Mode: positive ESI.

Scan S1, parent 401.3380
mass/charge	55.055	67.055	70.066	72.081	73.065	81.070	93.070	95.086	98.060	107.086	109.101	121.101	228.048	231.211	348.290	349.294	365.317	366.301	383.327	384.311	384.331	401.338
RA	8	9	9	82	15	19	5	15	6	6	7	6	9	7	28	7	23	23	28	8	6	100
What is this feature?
Ion C22H45N2O4+, likely [M+H]+ of C22H44N2O4; structure open. Confidence 0.95. Retention 3.6 min.
Annotated peaks: 55.055: C4H7+; 67.055: C5H7+; 70.066: C4H8N+; 72.081: C4H10N+; 73.065: C4H9O+; 81.070: C6H9+; 93.070: C7H9+; 95.086: C7H11+; 98.060: C5H8NO+; 107.086: C8H11+; 109.101: C8H13+; 121.101: C9H13+; 348.290: C22H38NO2+; 365.317: C22H41N2O2+; 366.301: C22H40NO3+; 383.327: C22H43N2O3+; 384.311: C22H42NO4+; 401.338: precursor

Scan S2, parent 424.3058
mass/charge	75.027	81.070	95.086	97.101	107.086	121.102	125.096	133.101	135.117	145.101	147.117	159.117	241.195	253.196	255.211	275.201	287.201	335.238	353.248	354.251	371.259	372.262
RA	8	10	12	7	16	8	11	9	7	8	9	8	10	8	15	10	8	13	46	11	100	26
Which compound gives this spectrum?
Ion formula probably C24H42NO5+. Likely class: Steroids and steroid derivatives. Confidence 0.86. Retention 3.6 min.
Annotated peaks: 81.070: C6H9+; 95.086: C7H11+; 97.101: C7H13+; 107.086: C8H11+; 121.102: C9H13+; 125.096: C8H13O+; 133.101: C10H13+; 135.117: C10H15+; 145.101: C11H13+; 147.117: C11H15+; 159.117: C12H15+; 275.201: C18H27O2+; 335.238: C24H31O+; 353.248: C24H33O2+; 371.259: C24H35O3+

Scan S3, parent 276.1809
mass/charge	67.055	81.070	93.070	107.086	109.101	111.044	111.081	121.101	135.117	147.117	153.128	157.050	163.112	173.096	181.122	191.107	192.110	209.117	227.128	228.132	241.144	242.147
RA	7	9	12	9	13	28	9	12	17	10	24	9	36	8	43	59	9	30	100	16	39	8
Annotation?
Level 3: related to the [M+NH4]+ ion of 4-Oxododecanedioic acid, O=C(O)CCCCCCCC(=O)CCC(=O)O, with +CH2 (+14.0157 Da). Ion C13H26NO5+, neutral C13H22O5. Suggests one more CH2 (methylated form or homolog). The scaffold is a hypothesis. Retention 3.7 min.
Annotated peaks: 93.070: C7H9+; 107.086: C8H11+; 109.101: C8H13+; 111.044: C6H7O2+; 111.081: C7H11O+; 121.101: C9H13+; 135.117: C10H15+; 147.117: C11H15+; 153.128: C10H17O+; 163.112: C11H15O+; 173.096: C12H13O+; 181.122: C11H17O2+; 191.107: C12H15O2+; 209.117: C12H17O3+; 227.128: C12H19O4+; 241.144: C13H21O4+

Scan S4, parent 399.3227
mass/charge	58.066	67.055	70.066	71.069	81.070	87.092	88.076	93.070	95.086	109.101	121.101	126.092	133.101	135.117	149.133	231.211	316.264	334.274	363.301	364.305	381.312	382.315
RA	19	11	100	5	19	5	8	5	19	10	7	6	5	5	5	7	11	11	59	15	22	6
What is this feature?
Ion C22H43N2O4+, likely [M+H]+ of C22H42N2O4; structure open. Confidence 0.92. Retention 3.7 min.
Annotated peaks: 58.066: C3H8N+; 67.055: C5H7+; 70.066: C4H8N+; 81.070: C6H9+; 87.092: C4H11N2+; 88.076: C4H10NO+; 93.070: C7H9+; 95.086: C7H11+; 109.101: C8H13+; 121.101: C9H13+; 126.092: C7H12NO+; 133.101: C10H13+; 135.117: C10H15+; 149.133: C11H17+; 316.264: C21H34NO+; 334.274: C21H36NO2+; 363.301: C22H39N2O2+; 381.312: C22H41N2O3+

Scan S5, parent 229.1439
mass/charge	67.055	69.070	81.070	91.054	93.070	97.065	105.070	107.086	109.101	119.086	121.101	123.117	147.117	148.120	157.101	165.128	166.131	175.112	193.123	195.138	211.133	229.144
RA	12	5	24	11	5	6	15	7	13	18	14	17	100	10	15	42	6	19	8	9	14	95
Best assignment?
C12H20O4, [M+H]+: FA 12:2;O2 or an isomer (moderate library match). Retention 3.5 min.
Annotated peaks: 67.055: C5H7+; 69.070: C5H9+; 81.070: C6H9+; 91.054: C7H7+; 93.070: C7H9+; 97.065: C6H9O+; 105.070: C8H9+; 107.086: C8H11+; 109.101: C8H13+; 119.086: C9H11+; 121.101: C9H13+; 123.117: C9H15+; 147.117: C11H15+; 157.101: C12H13+; 165.128: C11H17O+; 175.112: C12H15O+; 193.123: C12H17O2+; 229.144: precursor

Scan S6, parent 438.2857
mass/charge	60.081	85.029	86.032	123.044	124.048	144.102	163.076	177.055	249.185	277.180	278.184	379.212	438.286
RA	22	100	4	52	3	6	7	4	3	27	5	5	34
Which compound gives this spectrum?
CAR 17:4;O2, C24H39NO6, [M+H]+; acylcarnitine by its class-specific fragments. Retention 3.6 min.
Annotated peaks: 60.081: C3H10N+; 85.029: C4H5O2+; 123.044: C7H7O2+; 144.102: C7H14NO2+; 163.076: C10H11O2+; 277.180: C17H25O3+; 379.212: C21H31O6+; 438.286: precursor

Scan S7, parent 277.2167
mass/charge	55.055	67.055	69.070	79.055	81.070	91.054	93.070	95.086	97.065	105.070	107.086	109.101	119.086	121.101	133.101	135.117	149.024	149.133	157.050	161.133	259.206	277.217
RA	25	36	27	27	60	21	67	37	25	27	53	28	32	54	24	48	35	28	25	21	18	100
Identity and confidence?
Ion formula C18H29O2+; adduct and structure open. Confidence 1.00. Retention 3.4 min.
Annotated peaks: 55.055: C4H7+; 67.055: C5H7+; 69.070: C5H9+; 79.055: C6H7+; 81.070: C6H9+; 91.054: C7H7+; 93.070: C7H9+; 95.086: C7H11+; 97.065: C6H9O+; 105.070: C8H9+; 107.086: C8H11+; 109.101: C8H13+; 119.086: C9H11+; 121.101: C9H13+; 133.101: C10H13+; 135.117: C10H15+; 149.133: C11H17+; 161.133: C12H17+; 259.206: C18H27O+; 277.217: precursor

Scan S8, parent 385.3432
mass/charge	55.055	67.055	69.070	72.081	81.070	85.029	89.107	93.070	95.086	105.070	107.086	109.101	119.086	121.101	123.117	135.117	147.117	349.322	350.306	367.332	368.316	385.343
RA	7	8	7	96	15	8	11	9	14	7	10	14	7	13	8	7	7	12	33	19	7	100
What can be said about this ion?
Ion formula C22H45N2O3+; adduct and structure open. Confidence 1.00. Retention 3.7 min.
Annotated peaks: 55.055: C4H7+; 67.055: C5H7+; 69.070: C5H9+; 72.081: C4H10N+; 81.070: C6H9+; 85.029: C4H5O2+; 89.107: C4H13N2+; 93.070: C7H9+; 95.086: C7H11+; 105.070: C8H9+; 107.086: C8H11+; 109.101: C8H13+; 119.086: C9H11+; 121.101: C9H13+; 123.117: C9H15+; 135.117: C10H15+; 147.117: C11H15+; 349.322: C22H41N2O+; 350.306: C22H40NO2+; 367.332: C22H43N2O2+; 368.316: C22H42NO3+; 385.343: precursor

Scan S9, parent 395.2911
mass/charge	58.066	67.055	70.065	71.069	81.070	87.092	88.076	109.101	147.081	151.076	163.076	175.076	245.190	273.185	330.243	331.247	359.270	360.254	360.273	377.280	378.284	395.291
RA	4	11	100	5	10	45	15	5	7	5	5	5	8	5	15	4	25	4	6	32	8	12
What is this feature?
Ion C22H39N2O4+, likely [M+H]+ of C22H38N2O4; structure open. Confidence 0.84. Retention 3.7 min.
Annotated peaks: 67.055: C5H7+; 70.065: C4H8N+; 81.070: C6H9+; 87.092: C4H11N2+; 88.076: C4H10NO+; 109.101: C8H13+; 147.081: C10H11O+; 151.076: C9H11O2+; 163.076: C10H11O2+; 175.076: C11H11O2+; 245.190: C17H25O+; 330.243: C21H32NO2+; 359.270: C22H35N2O2+; 360.254: C22H34NO3+; 377.280: C22H37N2O3+; 395.291: precursor

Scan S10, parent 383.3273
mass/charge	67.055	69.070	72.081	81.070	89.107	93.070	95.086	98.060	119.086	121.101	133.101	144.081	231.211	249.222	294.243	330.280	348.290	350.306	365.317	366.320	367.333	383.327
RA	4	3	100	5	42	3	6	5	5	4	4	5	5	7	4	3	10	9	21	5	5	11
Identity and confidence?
Ion formula C22H43N2O3+; adduct and structure open. Confidence 0.96. Retention 3.7 min.
Annotated peaks: 72.081: C4H10N+; 81.070: C6H9+; 89.107: C4H13N2+; 95.086: C7H11+; 98.060: C5H8NO+; 119.086: C9H11+; 121.101: C9H13+; 133.101: C10H13+; 144.081: C10H10N+; 249.222: C17H29O+; 348.290: C22H38NO2+; 365.317: C22H41N2O2+; 383.327: precursor

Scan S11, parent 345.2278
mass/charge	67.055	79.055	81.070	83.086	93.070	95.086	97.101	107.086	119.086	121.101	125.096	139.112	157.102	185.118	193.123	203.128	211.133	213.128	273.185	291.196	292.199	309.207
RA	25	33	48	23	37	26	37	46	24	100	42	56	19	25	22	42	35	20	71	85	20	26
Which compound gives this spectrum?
Ion C18H33O6+, likely [M+H]+ of C18H32O6; structure open. Confidence 0.98. Retention 3.5 min.
Annotated peaks: 67.055: C5H7+; 79.055: C6H7+; 81.070: C6H9+; 83.086: C6H11+; 93.070: C7H9+; 95.086: C7H11+; 97.101: C7H13+; 107.086: C8H11+; 119.086: C9H11+; 121.101: C9H13+; 125.096: C8H13O+; 139.112: C9H15O+; 157.102: C12H13+; 185.118: C10H17O3+; 203.128: C10H19O4+; 211.133: C12H19O3+; 213.128: C15H17O+; 273.185: C18H25O2+; 291.196: C18H27O3+; 309.207: C18H29O4+
Possible structures for C18H32O6 [M+H]+ (probability): delta14-9-PhytoF, CCC(O)C=CC(O)C1CC(O)C(CCCCCCCC(=O)O)O1 0.13; FA 18:2+4O, CCC(O)C1CC(O)C(C=CC(O)CCCCCCCC(=O)O)O1 0.08; delta10-13-PhytoF, CCC1OC(C(O)C=CC(O)CCCCCCCC(=O)O)CC1O 0.06; delta14-10-PhytoF, CCC(O)C=CC1OC(C(O)CCCCCCCC(=O)O)CC1O 0.04; none of these 0.69

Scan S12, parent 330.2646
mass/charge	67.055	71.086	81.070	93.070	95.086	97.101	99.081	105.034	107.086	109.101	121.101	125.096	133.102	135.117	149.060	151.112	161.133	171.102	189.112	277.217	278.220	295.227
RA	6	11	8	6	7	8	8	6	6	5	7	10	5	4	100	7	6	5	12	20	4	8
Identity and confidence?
Ion formula C18H36NO4+; adduct and structure open. Confidence 0.99. Retention 3.5 min.
Annotated peaks: 67.055: C5H7+; 71.086: C5H11+; 81.070: C6H9+; 93.070: C7H9+; 95.086: C7H11+; 97.101: C7H13+; 99.081: C6H11O+; 105.034: C7H5O+; 107.086: C8H11+; 109.101: C8H13+; 121.101: C9H13+; 125.096: C8H13O+; 133.102: C10H13+; 135.117: C10H15+; 149.060: C9H9O2+; 151.112: C10H15O+; 161.133: C12H17+; 171.102: C9H15O3+; 189.112: C9H17O4+; 277.217: C18H29O2+; 295.227: C18H31O3+

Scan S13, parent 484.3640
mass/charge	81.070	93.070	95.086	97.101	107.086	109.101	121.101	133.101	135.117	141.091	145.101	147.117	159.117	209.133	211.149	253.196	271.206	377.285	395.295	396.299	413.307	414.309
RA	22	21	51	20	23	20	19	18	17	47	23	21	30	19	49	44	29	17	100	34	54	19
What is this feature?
Ion C27H50NO6+, likely [M+NH4]+ of C27H46O6; structure open. Confidence 0.98. Retention 3.5 min.
Annotated peaks: 81.070: C6H9+; 93.070: C7H9+; 95.086: C7H11+; 97.101: C7H13+; 107.086: C8H11+; 109.101: C8H13+; 121.101: C9H13+; 133.101: C10H13+; 135.117: C10H15+; 141.091: C8H13O2+; 145.101: C11H13+; 147.117: C11H15+; 159.117: C12H15+; 209.133: C16H17+; 211.149: C16H19+; 253.196: C19H25+; 395.295: C27H39O2+; 413.307: C27H41O3+
Possible structures for C27H46O6 [M+NH4]+ (probability): CC(CCC(O)C(C)C1C(O)CC2C3C(O)CC4CC(O)CCC4(C)C3CCC21C)C(=O)O 0.06; CC(CCCC(C)C1CCC2C3C(O)CC4CC(O)C(O)CC4(C)C3CC(O)C12C)C(=O)O 0.04; CC(CCCC(C)C1C(O)CC2C3C(O)CC4CC(O)CCC4(C)C3CC(O)C21C)C(=O)O 0.03; none of these 0.87

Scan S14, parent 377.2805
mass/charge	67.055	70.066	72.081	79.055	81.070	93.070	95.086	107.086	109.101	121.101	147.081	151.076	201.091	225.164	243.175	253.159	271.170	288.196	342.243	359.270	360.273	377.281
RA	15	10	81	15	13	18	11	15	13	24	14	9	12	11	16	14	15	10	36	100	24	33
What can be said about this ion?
Ion C22H37N2O3+, likely [M+H]+ of C22H36N2O3; structure open. Confidence 0.95. Retention 3.6 min.
Annotated peaks: 67.055: C5H7+; 70.066: C4H8N+; 72.081: C4H10N+; 79.055: C6H7+; 81.070: C6H9+; 93.070: C7H9+; 95.086: C7H11+; 107.086: C8H11+; 109.101: C8H13+; 121.101: C9H13+; 147.081: C10H11O+; 151.076: C9H11O2+; 201.091: C13H13O2+; 243.175: C17H23O+; 288.196: C18H26NO2+; 342.243: C22H32NO2+; 359.270: C22H35N2O2+; 377.281: precursor

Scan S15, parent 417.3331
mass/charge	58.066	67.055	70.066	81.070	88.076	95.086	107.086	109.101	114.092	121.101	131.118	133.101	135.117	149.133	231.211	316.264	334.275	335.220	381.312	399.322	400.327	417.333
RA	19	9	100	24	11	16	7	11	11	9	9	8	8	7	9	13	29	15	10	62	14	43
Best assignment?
Ion formula probably C22H45N2O5+. Another ion of the same compound would help confirm this. Confidence 0.64. Retention 3.6 min.
Annotated peaks: 58.066: C3H8N+; 67.055: C5H7+; 70.066: C4H8N+; 81.070: C6H9+; 88.076: C4H10NO+; 95.086: C7H11+; 107.086: C8H11+; 109.101: C8H13+; 114.092: C6H12NO+; 121.101: C9H13+; 131.118: C6H15N2O+; 133.101: C10H13+; 135.117: C10H15+; 149.133: C11H17+; 316.264: C21H34NO+; 334.275: C21H36NO2+; 381.312: C22H41N2O3+; 399.322: C22H43N2O4+; 417.333: precursor

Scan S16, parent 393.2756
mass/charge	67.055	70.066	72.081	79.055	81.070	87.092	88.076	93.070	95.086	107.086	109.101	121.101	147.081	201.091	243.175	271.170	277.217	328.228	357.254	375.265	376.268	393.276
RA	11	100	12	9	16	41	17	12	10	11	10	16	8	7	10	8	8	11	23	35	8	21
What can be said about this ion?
Ion formula C22H37N2O4+; adduct and structure open. Confidence 0.95. Retention 3.5 min.
Annotated peaks: 67.055: C5H7+; 70.066: C4H8N+; 72.081: C4H10N+; 79.055: C6H7+; 81.070: C6H9+; 87.092: C4H11N2+; 88.076: C4H10NO+; 93.070: C7H9+; 95.086: C7H11+; 107.086: C8H11+; 109.101: C8H13+; 121.101: C9H13+; 147.081: C10H11O+; 201.091: C13H13O2+; 243.175: C17H23O+; 277.217: C18H29O2+; 328.228: C21H30NO2+; 357.254: C22H33N2O2+; 375.265: C22H35N2O3+; 393.276: precursor

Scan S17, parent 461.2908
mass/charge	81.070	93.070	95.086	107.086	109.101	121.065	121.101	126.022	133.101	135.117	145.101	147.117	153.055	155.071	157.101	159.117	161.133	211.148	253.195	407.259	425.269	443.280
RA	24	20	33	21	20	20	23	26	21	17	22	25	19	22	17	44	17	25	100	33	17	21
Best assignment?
Ion formula C27H41O6+; adduct and structure open. Confidence 0.99. Retention 3.7 min.
Annotated peaks: 81.070: C6H9+; 93.070: C7H9+; 95.086: C7H11+; 107.086: C8H11+; 109.101: C8H13+; 121.065: C8H9O+; 121.101: C9H13+; 133.101: C10H13+; 135.117: C10H15+; 145.101: C11H13+; 147.117: C11H15+; 153.055: C8H9O3+; 155.071: C8H11O3+; 157.101: C12H13+; 159.117: C12H15+; 161.133: C12H17+; 211.148: C16H19+; 253.195: C19H25+; 407.259: C27H35O3+; 425.269: C27H37O4+; 443.280: C27H39O5+

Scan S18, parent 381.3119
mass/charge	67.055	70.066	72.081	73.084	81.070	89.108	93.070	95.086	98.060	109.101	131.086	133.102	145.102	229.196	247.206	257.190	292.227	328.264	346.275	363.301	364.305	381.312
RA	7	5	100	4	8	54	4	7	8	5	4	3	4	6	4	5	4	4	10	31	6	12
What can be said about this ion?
Ion formula C22H41N2O3+; adduct and structure open. Confidence 1.00. Retention 3.5 min.
Annotated peaks: 67.055: C5H7+; 70.066: C4H8N+; 72.081: C4H10N+; 81.070: C6H9+; 89.108: C4H13N2+; 93.070: C7H9+; 95.086: C7H11+; 98.060: C5H8NO+; 109.101: C8H13+; 131.086: C10H11+; 145.102: C11H13+; 292.227: C18H30NO2+; 346.275: C22H36NO2+; 363.301: C22H39N2O2+; 381.312: precursor

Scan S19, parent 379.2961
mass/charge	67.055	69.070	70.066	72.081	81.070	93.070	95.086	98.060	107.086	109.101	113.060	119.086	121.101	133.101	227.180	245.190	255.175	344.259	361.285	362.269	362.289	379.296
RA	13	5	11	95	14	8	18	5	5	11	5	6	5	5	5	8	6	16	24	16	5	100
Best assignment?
Ion formula C22H39N2O3+; adduct and structure open. Confidence 0.98. Retention 3.7 min.
Annotated peaks: 67.055: C5H7+; 69.070: C5H9+; 70.066: C4H8N+; 72.081: C4H10N+; 81.070: C6H9+; 93.070: C7H9+; 95.086: C7H11+; 98.060: C5H8NO+; 107.086: C8H11+; 109.101: C8H13+; 113.060: C6H9O2+; 119.086: C9H11+; 121.101: C9H13+; 133.101: C10H13+; 245.190: C17H25O+; 344.259: C22H34NO2+; 361.285: C22H37N2O2+; 362.269: C22H36NO3+; 379.296: precursor

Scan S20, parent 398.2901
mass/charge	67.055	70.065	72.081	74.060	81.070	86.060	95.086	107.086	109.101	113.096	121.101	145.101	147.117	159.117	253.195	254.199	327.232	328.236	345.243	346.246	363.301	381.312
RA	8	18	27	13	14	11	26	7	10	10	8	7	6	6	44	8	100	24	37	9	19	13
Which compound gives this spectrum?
Ion formula C22H40NO5+; adduct and structure open. Confidence 1.00. Retention 3.8 min.
Annotated peaks: 67.055: C5H7+; 81.070: C6H9+; 95.086: C7H11+; 107.086: C8H11+; 109.101: C8H13+; 113.096: C7H13O+; 121.101: C9H13+; 145.101: C11H13+; 147.117: C11H15+; 159.117: C12H15+; 253.195: C19H25+; 327.232: C22H31O2+; 345.243: C22H33O3+

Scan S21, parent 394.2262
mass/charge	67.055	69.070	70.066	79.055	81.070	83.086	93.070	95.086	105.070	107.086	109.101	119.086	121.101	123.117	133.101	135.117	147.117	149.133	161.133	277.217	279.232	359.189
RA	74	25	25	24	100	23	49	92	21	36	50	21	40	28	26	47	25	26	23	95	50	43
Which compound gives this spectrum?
Ion formula C18H36NO6S+; adduct and structure open. Likely class: Fatty Acyls. Confidence 0.97. Retention 3.8 min.
Annotated peaks: 67.055: C5H7+; 69.070: C5H9+; 79.055: C6H7+; 81.070: C6H9+; 83.086: C6H11+; 93.070: C7H9+; 95.086: C7H11+; 105.070: C8H9+; 107.086: C8H11+; 109.101: C8H13+; 119.086: C9H11+; 121.101: C9H13+; 123.117: C9H15+; 133.101: C10H13+; 135.117: C10H15+; 147.117: C11H15+; 149.133: C11H17+; 161.133: C12H17+; 359.189: C18H31O5S+

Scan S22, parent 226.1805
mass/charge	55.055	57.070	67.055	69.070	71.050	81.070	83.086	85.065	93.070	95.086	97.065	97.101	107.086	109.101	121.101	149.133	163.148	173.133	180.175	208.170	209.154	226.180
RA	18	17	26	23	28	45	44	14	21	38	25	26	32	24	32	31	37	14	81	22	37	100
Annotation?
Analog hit: FA 13:1;O2 | [M+H-H2O]+ | delta -0.9840 | +HN -O. That gives C13H24NO2+. The link is tentative. Retention 3.7 min.
Annotated peaks: 55.055: C4H7+; 57.070: C4H9+; 67.055: C5H7+; 69.070: C5H9+; 71.050: C4H7O+; 81.070: C6H9+; 83.086: C6H11+; 85.065: C5H9O+; 93.070: C7H9+; 95.086: C7H11+; 97.065: C6H9O+; 97.101: C7H13+; 107.086: C8H11+; 109.101: C8H13+; 121.101: C9H13+; 163.148: C12H19+; 180.175: C12H22N+; 226.180: precursor

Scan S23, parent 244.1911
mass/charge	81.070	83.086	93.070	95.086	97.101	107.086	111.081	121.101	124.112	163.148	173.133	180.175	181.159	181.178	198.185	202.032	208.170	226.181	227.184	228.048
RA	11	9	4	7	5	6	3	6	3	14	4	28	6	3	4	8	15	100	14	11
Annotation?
Ion C13H26NO3+, likely [M+H]+ of C13H25NO3; structure open. Confidence 0.97. Retention 3.7 min.
Annotated peaks: 81.070: C6H9+; 83.086: C6H11+; 95.086: C7H11+; 97.101: C7H13+; 107.086: C8H11+; 121.101: C9H13+; 163.148: C12H19+; 173.133: C13H17+; 180.175: C12H22N+; 181.159: C12H21O+; 208.170: C13H22NO+; 226.181: C13H24NO2+
Possible structures for C13H25NO3 [M+H]+ (probability): 13-amino-13-oxotridecanoic acid, NC(=O)CCCCCCCCCCCC(=O)O (in silico) 0.21; none of these 0.79

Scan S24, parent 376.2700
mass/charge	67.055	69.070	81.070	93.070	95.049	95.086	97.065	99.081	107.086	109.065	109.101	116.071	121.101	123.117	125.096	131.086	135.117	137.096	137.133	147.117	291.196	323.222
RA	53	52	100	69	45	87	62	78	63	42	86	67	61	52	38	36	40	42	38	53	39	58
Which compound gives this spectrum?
Ion formula C19H38NO6+; adduct and structure open. Confidence 1.00. Retention 3.5 min.
Annotated peaks: 67.055: C5H7+; 69.070: C5H9+; 81.070: C6H9+; 93.070: C7H9+; 95.049: C6H7O+; 95.086: C7H11+; 97.065: C6H9O+; 99.081: C6H11O+; 107.086: C8H11+; 109.065: C7H9O+; 109.101: C8H13+; 121.101: C9H13+; 123.117: C9H15+; 125.096: C8H13O+; 131.086: C10H11+; 135.117: C10H15+; 137.096: C9H13O+; 137.133: C10H17+; 147.117: C11H15+; 291.196: C18H27O3+; 323.222: C19H31O4+

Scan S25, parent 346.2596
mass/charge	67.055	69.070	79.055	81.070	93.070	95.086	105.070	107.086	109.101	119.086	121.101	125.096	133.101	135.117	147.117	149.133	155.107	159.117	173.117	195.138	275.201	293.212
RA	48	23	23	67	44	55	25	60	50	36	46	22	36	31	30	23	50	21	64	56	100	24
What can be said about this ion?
Ion C18H36NO5+, likely [M+NH4]+ of C18H32O5; structure open. Likely class: Fatty Acyls. Confidence 0.98. Retention 3.6 min.
Annotated peaks: 67.055: C5H7+; 69.070: C5H9+; 79.055: C6H7+; 81.070: C6H9+; 93.070: C7H9+; 95.086: C7H11+; 105.070: C8H9+; 107.086: C8H11+; 109.101: C8H13+; 119.086: C9H11+; 121.101: C9H13+; 125.096: C8H13O+; 133.101: C10H13+; 135.117: C10H15+; 147.117: C11H15+; 149.133: C11H17+; 155.107: C9H15O2+; 159.117: C12H15+; 173.117: C9H17O3+; 275.201: C18H27O2+; 293.212: C18H29O3+

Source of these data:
Sample origin: Mus musculus
Acquired on: Q Exactive
Study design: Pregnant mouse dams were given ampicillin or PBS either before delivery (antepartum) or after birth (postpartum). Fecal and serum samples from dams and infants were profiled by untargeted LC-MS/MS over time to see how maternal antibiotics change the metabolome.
Material: feces
Method: C18 positive mode DDA Q Exactive
Project: Maternal Infant Mouse Antibiotics
